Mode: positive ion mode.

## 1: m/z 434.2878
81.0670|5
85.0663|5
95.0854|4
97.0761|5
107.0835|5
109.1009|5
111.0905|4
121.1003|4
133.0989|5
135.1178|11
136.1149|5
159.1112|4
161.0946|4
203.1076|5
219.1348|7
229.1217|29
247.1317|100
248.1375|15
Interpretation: Ion C25H40NO5+, likely [M+NH4]+ of C25H36O5; structure open. Retention time: 32.7 min.
Peak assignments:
- 109.1009: C8H13+
- 121.1003: C9H13+
- 229.1217: C15H17O2+
- 247.1317: C15H19O3+

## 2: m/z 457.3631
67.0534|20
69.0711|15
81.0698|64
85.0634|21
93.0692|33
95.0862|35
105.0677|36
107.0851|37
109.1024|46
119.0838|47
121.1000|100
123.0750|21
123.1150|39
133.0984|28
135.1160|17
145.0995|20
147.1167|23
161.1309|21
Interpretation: Ion formula probably C30H49O3+. Retention time: 34.1 min.
Peak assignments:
- 67.0534: C5H7+
- 81.0698: C6H9+
- 85.0634: C5H9O+
- 93.0692: C7H9+
- 95.0862: C7H11+
- 107.0851: C8H11+
- 119.0838: C9H11+
- 121.1000: C9H13+
- 123.1150: C9H15+
- 135.1160: C10H15+
- 145.0995: C11H13+
- 147.1167: C11H15+
- 161.1309: C12H17+

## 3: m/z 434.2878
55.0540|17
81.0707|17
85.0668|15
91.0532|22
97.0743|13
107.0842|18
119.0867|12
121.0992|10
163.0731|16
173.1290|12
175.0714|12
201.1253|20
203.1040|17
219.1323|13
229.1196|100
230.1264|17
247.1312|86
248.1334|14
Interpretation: Ion C25H40NO5+, likely [M+NH4]+ of C25H36O5; structure open. Retention time: 33.8 min.
Peak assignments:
- 55.0540: C4H7+
- 81.0707: C6H9+
- 91.0532: C7H7+
- 107.0842: C8H11+
- 201.1253: C14H17O+
- 203.1040: C13H15O2+
- 229.1196: C15H17O2+
- 247.1312: C15H19O3+

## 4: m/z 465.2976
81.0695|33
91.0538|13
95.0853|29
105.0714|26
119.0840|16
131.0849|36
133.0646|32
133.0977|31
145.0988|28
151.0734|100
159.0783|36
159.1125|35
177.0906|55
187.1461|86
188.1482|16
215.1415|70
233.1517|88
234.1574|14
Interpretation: The ion is C30H41O4+. Retention time: 29.1 min.
Peak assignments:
- 81.0695: C6H9+
- 91.0538: C7H7+
- 95.0853: C7H11+
- 119.0840: C9H11+
- 131.0849: C10H11+
- 133.0646: C9H9O+
- 151.0734: C9H11O2+
- 177.0906: C11H13O2+
- 187.1461: C14H19+
- 215.1415: C15H19O+
- 233.1517: C15H21O2+

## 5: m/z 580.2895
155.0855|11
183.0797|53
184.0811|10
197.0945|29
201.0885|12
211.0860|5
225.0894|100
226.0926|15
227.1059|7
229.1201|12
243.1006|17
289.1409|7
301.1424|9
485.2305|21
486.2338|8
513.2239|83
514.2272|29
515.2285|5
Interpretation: Ion C33H42NO8+, likely [M+NH4]+ of C33H38O8; structure open. Likely class: Prenol lipids. Retention time: 31.4 min.
Peak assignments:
- 155.0855: C12H11+
- 183.0797: C13H11O+
- 197.0945: C14H13O+
- 201.0885: C13H13O2+
- 225.0894: C15H13O2+
- 227.1059: C15H15O2+
- 229.1201: C15H17O2+
- 243.1006: C15H15O3+
- 289.1409: C17H21O4+
- 301.1424: C18H21O4+
- 485.2305: C31H33O5+ (C2H9NO3 lost)
- 513.2239: C32H33O6+ (CH9NO2 lost)

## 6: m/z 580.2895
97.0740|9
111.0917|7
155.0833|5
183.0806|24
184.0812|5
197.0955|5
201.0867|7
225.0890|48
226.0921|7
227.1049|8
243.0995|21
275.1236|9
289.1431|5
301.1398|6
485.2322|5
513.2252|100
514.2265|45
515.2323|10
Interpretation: Ion C33H42NO8+, likely [M+NH4]+ of C33H38O8; structure open. Retention time: 31.1 min.
Peak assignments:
- 183.0806: C13H11O+
- 197.0955: C14H13O+
- 225.0890: C15H13O2+
- 227.1049: C15H15O2+
- 243.0995: C15H15O3+
- 289.1431: C17H21O4+
- 301.1398: C18H21O4+
- 485.2322: C31H33O5+ (C2H9NO3 lost)
- 513.2252: C32H33O6+ (CH9NO2 lost)

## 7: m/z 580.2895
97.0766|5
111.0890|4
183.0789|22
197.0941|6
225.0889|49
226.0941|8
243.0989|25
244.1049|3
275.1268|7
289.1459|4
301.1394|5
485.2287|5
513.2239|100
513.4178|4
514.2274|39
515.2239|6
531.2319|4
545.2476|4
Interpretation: Ion C33H42NO8+, likely [M+NH4]+ of C33H38O8; structure open. Retention time: 31.2 min.
Peak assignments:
- 183.0789: C13H11O+
- 197.0941: C14H13O+
- 225.0889: C15H13O2+
- 243.0989: C15H15O3+
- 275.1268: C16H19O4+
- 485.2287: C31H33O5+ (C2H9NO3 lost)
- 513.2239: C32H33O6+ (CH9NO2 lost)

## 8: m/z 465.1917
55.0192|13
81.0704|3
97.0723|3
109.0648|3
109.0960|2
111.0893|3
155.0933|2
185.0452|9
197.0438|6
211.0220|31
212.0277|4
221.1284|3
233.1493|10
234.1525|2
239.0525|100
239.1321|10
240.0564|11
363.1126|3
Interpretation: No annotation. Retention time: 29.4 min.

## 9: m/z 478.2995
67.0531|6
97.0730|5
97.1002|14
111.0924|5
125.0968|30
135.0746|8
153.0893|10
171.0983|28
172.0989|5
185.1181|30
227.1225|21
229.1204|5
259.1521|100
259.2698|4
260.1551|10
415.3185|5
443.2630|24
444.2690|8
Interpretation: The ion is C23H44NO9+. Likely class: Glycerolipids. Retention time: 34.4 min.
Peak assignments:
- 67.0531: C5H7+
- 97.1002: C7H13+
- 125.0968: C8H13O+
- 153.0893: C9H13O2+
- 185.1181: C13H15N+•
- 229.1204: C15H17O2+
- 259.1521: C13H23O5+
- 443.2630: C23H39O8+ (H2O + NH3 lost)

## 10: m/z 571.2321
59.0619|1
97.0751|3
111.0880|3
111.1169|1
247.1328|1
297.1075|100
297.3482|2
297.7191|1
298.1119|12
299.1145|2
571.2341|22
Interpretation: No confident match or formula. Retention time: 31.6 min.

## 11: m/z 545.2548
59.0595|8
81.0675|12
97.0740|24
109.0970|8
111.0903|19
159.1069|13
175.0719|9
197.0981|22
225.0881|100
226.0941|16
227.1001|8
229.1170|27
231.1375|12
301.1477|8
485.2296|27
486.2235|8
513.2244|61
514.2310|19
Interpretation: No confident match or formula. Retention time: 31.3 min.

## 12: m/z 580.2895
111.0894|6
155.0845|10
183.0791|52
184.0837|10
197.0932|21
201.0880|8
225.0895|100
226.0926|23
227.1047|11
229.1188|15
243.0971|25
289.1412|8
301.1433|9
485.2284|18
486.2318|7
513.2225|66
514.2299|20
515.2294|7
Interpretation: Ion C33H42NO8+, likely [M+NH4]+ of C33H38O8; structure open. Retention time: 31.2 min.
Peak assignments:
- 155.0845: C12H11+
- 183.0791: C13H11O+
- 225.0895: C15H13O2+
- 227.1047: C15H15O2+
- 289.1412: C17H21O4+
- 301.1433: C18H21O4+
- 485.2284: C31H33O5+ (C2H9NO3 lost)
- 513.2225: C32H33O6+ (CH9NO2 lost)
- 514.2299: C32H34O6+•

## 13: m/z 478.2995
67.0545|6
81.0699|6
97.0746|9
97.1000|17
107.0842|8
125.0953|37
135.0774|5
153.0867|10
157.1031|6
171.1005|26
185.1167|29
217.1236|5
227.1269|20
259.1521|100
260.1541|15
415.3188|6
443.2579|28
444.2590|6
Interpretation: Ion C23H44NO9+, likely [M+NH4]+ of C23H40O9; structure open. Retention time: 34.3 min.
Peak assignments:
- 67.0545: C5H7+
- 81.0699: C6H9+
- 97.1000: C7H13+
- 107.0842: C8H11+
- 125.0953: C8H13O+
- 171.1005: C9H15O3+
- 185.1167: C10H17O3+
- 227.1269: C12H19O4+
- 259.1521: C13H23O5+

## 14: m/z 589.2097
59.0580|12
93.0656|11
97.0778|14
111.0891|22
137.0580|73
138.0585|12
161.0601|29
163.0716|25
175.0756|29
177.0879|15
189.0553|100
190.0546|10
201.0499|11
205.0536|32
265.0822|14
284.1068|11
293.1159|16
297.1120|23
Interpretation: No confident match or formula. Retention time: 30.5 min.

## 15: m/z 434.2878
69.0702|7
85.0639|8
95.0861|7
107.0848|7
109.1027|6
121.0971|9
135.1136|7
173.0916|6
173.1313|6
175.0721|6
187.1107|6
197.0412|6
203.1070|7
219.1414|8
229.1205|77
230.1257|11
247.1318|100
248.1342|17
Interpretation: Ion C25H40NO5+, likely [M+NH4]+ of C25H36O5; structure open. Retention time: 33.8 min.
Peak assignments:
- 69.0702: C5H9+
- 85.0639: C5H9O+
- 95.0861: C7H11+
- 107.0848: C8H11+
- 173.1313: C13H17+
- 187.1107: C13H15O+
- 203.1070: C13H15O2+
- 229.1205: C15H17O2+
- 247.1318: C15H19O3+

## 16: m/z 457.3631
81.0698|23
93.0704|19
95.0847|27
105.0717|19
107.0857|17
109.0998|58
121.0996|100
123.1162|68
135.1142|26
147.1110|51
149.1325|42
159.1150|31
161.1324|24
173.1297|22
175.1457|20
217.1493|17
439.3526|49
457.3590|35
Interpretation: The ion is C30H49O3+. Retention time: 34.1 min.
Peak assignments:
- 81.0698: C6H9+
- 93.0704: C7H9+
- 95.0847: C7H11+
- 107.0857: C8H11+
- 109.0998: C8H13+
- 121.0996: C9H13+
- 123.1162: C9H15+
- 149.1325: C11H17+
- 159.1150: C12H15+
- 161.1324: C12H17+
- 439.3526: C30H47O2+ (H2O lost)

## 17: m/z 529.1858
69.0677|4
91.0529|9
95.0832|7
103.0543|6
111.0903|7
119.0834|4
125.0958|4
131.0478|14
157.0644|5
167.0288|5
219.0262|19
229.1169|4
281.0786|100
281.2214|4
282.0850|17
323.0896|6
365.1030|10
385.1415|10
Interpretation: Unassigned. Retention time: 32.1 min.

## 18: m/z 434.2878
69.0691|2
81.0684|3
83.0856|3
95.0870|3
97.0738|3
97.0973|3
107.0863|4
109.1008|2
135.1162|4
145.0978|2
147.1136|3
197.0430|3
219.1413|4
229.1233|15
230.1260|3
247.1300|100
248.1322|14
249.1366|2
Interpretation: No annotation. Retention time: 33.8 min.

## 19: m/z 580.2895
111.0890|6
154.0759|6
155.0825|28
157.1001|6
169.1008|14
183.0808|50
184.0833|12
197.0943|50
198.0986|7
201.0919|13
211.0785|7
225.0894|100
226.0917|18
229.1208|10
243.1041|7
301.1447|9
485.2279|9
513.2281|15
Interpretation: Ion C33H42NO8+, likely [M+NH4]+ of C33H38O8; structure open. Likely class: Prenol lipids. Retention time: 31.4 min.
Peak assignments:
- 157.1001: C12H13+
- 169.1008: C13H13+
- 183.0808: C13H11O+
- 197.0943: C14H13O+
- 211.0785: C7H15O7+
- 225.0894: C15H13O2+
- 229.1208: C15H17O2+
- 485.2279: C31H33O5+ (C2H9NO3 lost)
- 513.2281: C32H33O6+ (CH9NO2 lost)

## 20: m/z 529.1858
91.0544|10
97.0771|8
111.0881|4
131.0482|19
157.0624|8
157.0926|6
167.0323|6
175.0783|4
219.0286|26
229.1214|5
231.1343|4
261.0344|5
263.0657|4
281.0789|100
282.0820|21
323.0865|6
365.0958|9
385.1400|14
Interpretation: Not annotated. Retention time: 30.3 min.

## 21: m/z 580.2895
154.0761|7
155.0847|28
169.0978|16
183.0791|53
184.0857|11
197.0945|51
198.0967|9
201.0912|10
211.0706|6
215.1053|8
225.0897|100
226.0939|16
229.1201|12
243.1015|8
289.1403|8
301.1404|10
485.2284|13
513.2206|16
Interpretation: Ion C33H42NO8+, likely [M+NH4]+ of C33H38O8; structure open. Retention time: 31.2 min.
Peak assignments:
- 155.0847: C12H11+
- 183.0791: C13H11O+
- 197.0945: C14H13O+
- 201.0912: C13H13O2+
- 215.1053: C14H15O2+
- 225.0897: C15H13O2+
- 229.1201: C15H17O2+
- 243.1015: C15H15O3+
- 289.1403: C17H21O4+
- 301.1404: C18H21O4+
- 485.2284: C31H33O5+ (C2H9NO3 lost)
- 513.2206: C32H33O6+ (CH9NO2 lost)

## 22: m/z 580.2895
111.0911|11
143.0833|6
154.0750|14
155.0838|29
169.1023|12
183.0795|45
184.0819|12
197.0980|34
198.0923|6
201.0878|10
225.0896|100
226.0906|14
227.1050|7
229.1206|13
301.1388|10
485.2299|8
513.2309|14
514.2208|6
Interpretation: Ion C33H42NO8+, likely [M+NH4]+ of C33H38O8; structure open. Retention time: 31.1 min.
Peak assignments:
- 155.0838: C12H11+
- 183.0795: C13H11O+
- 225.0896: C15H13O2+
- 227.1050: C15H15O2+
- 229.1206: C15H17O2+
- 485.2299: C31H33O5+ (C2H9NO3 lost)
- 513.2309: C28H35NO8+•
- 514.2208: C31H32NO6+ (C2H10O2 lost)

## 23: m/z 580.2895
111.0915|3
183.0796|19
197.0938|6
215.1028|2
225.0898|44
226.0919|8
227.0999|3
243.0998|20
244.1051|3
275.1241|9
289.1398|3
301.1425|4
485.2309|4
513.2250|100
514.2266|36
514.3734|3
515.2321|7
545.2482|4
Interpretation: Ion C33H42NO8+, likely [M+NH4]+ of C33H38O8; structure open. Retention time: 31.2 min.
Peak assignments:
- 183.0796: C13H11O+
- 197.0938: C14H13O+
- 225.0898: C15H13O2+
- 243.0998: C15H15O3+
- 485.2309: C31H33O5+ (C2H9NO3 lost)
- 513.2250: C32H33O6+ (CH9NO2 lost)

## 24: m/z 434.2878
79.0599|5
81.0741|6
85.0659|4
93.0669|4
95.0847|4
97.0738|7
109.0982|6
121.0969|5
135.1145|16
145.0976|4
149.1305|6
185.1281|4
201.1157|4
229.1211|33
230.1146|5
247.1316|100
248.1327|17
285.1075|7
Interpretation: The ion is C25H40NO5+. Retention time: 32.8 min.
Peak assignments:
- 95.0847: C7H11+
- 149.1305: C11H17+
- 229.1211: C15H17O2+
- 247.1316: C15H19O3+

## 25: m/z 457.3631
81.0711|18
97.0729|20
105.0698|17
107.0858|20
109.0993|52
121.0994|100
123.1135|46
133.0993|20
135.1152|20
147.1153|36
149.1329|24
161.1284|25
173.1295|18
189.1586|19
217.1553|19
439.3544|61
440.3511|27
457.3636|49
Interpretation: The ion is C30H49O3+. Retention time: 34.4 min.
Peak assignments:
- 105.0698: C8H9+
- 107.0858: C8H11+
- 121.0994: C9H13+
- 133.0993: C10H13+
- 135.1152: C10H15+
- 147.1153: C11H15+
- 149.1329: C11H17+
- 439.3544: C30H47O2+ (H2O lost)
- 457.3636: precursor

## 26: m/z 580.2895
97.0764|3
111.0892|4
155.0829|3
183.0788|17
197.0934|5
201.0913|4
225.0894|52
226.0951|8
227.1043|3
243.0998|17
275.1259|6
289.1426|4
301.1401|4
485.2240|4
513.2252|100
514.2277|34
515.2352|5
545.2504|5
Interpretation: Ion C33H42NO8+, likely [M+NH4]+ of C33H38O8; structure open. Retention time: 31.4 min.
Peak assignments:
- 183.0788: C13H11O+
- 225.0894: C15H13O2+
- 243.0998: C15H15O3+
- 275.1259: C16H19O4+
- 513.2252: C32H33O6+ (CH9NO2 lost)
- 545.2504: C33H37O7+ (H2O + NH3 lost)

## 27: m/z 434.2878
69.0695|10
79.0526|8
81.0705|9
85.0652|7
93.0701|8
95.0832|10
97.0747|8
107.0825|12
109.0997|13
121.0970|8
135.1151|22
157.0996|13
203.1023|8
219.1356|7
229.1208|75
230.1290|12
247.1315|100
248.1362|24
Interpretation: Ion C25H40NO5+, likely [M+NH4]+ of C25H36O5; structure open. Retention time: 32.7 min.
Peak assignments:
- 69.0695: C5H9+
- 79.0526: C6H7+
- 81.0705: C6H9+
- 85.0652: C5H9O+
- 93.0701: C7H9+
- 109.0997: C8H13+
- 135.1151: C10H15+
- 157.0996: C12H13+
- 219.1356: C14H19O2+
- 229.1208: C15H17O2+
- 230.1290: C15H18O2+•
- 247.1315: C15H19O3+

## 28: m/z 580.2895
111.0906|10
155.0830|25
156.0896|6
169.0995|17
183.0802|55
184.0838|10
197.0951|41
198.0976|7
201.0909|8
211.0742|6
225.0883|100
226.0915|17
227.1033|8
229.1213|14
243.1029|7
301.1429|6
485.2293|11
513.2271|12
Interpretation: Ion C33H42NO8+, likely [M+NH4]+ of C33H38O8; structure open. Retention time: 31.2 min.
Peak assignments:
- 169.0995: C13H13+
- 183.0802: C13H11O+
- 197.0951: C14H13O+
- 201.0909: C13H13O2+
- 211.0742: C14H11O2+
- 225.0883: C15H13O2+
- 229.1213: C15H17O2+
- 301.1429: C18H21O4+
- 485.2293: C31H33O5+ (C2H9NO3 lost)
- 513.2271: C32H33O6+ (CH9NO2 lost)

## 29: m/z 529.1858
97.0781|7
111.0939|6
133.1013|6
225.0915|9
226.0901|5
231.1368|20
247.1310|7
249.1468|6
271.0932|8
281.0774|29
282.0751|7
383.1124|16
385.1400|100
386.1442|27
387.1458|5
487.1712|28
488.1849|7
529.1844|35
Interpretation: Unknown. Retention time: 30.3 min.

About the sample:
Sample origin: Sarcandra hainanensis
Mass spectrometer: 6520B Q-TOF LC/MS
Sample metadata: material: plant extract
Dataset: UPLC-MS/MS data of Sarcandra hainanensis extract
